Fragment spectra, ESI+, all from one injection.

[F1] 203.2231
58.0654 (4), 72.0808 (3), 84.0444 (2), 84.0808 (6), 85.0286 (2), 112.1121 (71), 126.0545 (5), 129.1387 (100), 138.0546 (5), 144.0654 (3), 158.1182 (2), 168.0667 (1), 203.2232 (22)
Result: Putatively Spermine (C10H26N4, [M+H]+): NCCCNCCCCNCCCN. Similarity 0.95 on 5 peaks. Retention 1.9 min. Energy setting: 32.

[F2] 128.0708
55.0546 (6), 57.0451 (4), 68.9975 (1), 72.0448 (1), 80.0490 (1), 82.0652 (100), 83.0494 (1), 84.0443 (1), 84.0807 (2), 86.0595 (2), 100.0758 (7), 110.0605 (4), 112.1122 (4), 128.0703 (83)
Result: Composition C6H10NO2+; not identified further. Retention 1.9 min. Energy setting: 32.

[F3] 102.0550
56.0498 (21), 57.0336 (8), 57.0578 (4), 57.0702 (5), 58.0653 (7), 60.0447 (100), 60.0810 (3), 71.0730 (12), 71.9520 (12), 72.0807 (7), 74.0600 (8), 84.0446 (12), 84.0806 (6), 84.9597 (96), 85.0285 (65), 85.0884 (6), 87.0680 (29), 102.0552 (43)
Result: Composition C4H8NO2+; not identified further. Possibly formed in the source. Retention 1.9 min. Energy setting: 32.

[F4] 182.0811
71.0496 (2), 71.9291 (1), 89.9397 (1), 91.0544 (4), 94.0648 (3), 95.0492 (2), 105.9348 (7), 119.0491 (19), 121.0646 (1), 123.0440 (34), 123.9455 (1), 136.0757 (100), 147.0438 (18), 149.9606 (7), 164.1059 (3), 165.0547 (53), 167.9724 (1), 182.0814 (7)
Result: C9H11NO3, seen as [M+H]+. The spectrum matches Tyrosine, NC(Cc1ccc(O)cc1)C(=O)O (MSI level 2). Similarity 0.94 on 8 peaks. Retention 1.9 min. Energy setting: 32.

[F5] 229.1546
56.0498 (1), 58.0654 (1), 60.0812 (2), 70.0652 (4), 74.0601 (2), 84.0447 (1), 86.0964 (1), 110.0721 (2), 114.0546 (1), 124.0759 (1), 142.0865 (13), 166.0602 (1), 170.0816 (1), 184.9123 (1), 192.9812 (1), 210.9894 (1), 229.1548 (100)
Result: Composition C11H21N2O3+; not identified further. Likely class: Carboxylic acids and derivatives. Retention 2.0 min. Energy setting: 32.
Structure candidates for C11H20N2O3 [M]+, most likely first: Tmap, CC(C(=O)N1CCCC1C(=O)[O-])[N+](C)(C)C: 0.30; other: 0.70

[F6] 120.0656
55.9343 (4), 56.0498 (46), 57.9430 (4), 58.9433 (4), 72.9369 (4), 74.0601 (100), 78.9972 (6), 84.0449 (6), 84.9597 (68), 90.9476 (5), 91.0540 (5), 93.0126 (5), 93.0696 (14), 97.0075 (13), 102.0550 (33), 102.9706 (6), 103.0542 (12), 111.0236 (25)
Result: Composition C4H10NO3+; not identified further. Possibly formed in the source. Retention 2.0 min. Energy setting: 32.

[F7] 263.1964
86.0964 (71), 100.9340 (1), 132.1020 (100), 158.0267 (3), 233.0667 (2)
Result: Composition C12H27N2O4+; not identified further. Retention 2.0 min. Energy setting: 32.

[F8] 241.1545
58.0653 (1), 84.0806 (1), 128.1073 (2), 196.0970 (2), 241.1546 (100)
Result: Composition C12H21N2O3+; not identified further. Retention 2.0 min. Energy setting: 32.

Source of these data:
Acquired on: Thermo Q Exactive HF-X Orbitrap
Run type: pooled QC
Run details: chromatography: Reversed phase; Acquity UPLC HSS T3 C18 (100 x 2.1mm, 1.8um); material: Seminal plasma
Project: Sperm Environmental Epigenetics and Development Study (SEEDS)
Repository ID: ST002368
